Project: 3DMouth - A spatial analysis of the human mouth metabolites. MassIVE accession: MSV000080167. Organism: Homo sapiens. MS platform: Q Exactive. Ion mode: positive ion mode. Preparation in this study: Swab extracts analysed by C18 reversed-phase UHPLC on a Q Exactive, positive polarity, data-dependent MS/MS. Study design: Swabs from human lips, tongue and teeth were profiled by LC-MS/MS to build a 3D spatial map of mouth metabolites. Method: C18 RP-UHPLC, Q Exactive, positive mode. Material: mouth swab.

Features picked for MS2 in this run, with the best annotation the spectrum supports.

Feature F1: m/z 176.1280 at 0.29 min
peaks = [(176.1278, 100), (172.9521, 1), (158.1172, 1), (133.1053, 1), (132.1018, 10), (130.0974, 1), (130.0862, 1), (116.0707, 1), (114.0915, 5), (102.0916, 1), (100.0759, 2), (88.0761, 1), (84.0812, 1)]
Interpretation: Ion formula C8H18NO3+; adduct and structure open. Confidence 1.00.

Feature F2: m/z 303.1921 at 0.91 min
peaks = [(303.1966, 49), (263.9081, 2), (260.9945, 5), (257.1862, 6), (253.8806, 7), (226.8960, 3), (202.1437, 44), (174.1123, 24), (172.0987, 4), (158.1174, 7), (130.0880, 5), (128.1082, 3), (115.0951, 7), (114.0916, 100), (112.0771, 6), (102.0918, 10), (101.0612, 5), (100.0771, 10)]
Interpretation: Assigned ions: 202.1437 C10H20NO3+, 114.0916 C6H12NO+. Likely formula C14H26N2O5 ([M+H]+, ion C14H27N2O5+). Confidence 0.94.

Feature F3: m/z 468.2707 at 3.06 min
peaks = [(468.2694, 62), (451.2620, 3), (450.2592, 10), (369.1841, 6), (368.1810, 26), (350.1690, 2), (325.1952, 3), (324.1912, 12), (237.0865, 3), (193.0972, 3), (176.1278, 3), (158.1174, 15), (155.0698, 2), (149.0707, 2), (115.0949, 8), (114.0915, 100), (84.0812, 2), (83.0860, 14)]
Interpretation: Likely formula C23H37N3O7 ([M+H]+, ion C23H38N3O7+). Confidence 0.93.

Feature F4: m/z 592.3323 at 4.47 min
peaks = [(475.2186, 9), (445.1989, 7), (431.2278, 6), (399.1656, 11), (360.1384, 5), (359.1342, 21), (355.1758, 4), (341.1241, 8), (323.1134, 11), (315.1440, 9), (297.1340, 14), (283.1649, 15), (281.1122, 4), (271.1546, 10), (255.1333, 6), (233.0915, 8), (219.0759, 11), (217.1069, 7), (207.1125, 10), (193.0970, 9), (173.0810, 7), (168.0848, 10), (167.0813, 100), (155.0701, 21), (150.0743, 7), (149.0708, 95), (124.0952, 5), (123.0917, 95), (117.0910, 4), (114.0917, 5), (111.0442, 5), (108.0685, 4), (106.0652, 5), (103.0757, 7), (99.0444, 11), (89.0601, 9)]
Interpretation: Likely formula C29H42N4O8 ([M+NH4]+, ion C29H46N5O8+). Confidence 0.90.

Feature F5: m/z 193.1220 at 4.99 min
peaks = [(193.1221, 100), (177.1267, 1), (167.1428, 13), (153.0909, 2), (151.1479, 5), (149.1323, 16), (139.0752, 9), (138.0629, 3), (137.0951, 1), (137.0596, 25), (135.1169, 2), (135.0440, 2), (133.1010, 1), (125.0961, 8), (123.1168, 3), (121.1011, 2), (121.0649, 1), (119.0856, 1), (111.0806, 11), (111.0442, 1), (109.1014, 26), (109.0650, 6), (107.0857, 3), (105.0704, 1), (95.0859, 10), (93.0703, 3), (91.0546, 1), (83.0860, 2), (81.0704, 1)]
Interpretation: Peaks explained: 149.1323 C11H17+, 139.0752 C8H11O2+, 137.0596 C8H9O2+, 111.0806 C7H11O+, 109.1014 C8H13+, 95.0859 C7H11+. Ion formula C12H17O2+; adduct and structure open. Confidence 1.00.

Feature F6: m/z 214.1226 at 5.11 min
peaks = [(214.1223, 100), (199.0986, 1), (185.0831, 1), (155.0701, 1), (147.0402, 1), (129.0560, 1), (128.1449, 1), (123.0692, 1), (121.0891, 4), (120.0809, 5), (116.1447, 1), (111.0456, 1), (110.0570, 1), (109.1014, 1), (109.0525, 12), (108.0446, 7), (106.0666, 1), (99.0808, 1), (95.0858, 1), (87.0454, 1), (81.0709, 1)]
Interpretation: Peaks explained: 120.0809 C8H10N+, 108.0446 C6H6NO+. Likely formula C14H15NO ([M+H]+, ion C14H16NO+). Likely class: Benzene and substituted derivatives. Confidence 1.00.
Candidates for C14H15NO [M+H]+, with the chance of each: 4-(2-ethylanilino)phenol, CCc1ccccc1Nc1ccc(O)cc1: 0.13; 4-(4-ethylanilino)phenol, CCc1ccc(Nc2ccc(O)cc2)cc1: 0.11; other: 0.76

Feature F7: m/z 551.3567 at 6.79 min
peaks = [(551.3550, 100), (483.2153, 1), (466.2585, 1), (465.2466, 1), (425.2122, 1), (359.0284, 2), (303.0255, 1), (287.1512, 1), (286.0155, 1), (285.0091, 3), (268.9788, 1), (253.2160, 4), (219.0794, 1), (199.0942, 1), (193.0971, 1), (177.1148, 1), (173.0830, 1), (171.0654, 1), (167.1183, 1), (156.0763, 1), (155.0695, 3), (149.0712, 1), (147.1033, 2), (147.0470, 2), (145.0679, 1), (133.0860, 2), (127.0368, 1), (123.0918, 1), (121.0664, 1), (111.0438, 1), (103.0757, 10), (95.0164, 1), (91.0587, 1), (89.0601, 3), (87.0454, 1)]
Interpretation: Likely formula C29H52O8 ([M+Na]+, ion C29H52NaO8+). Confidence 0.90.
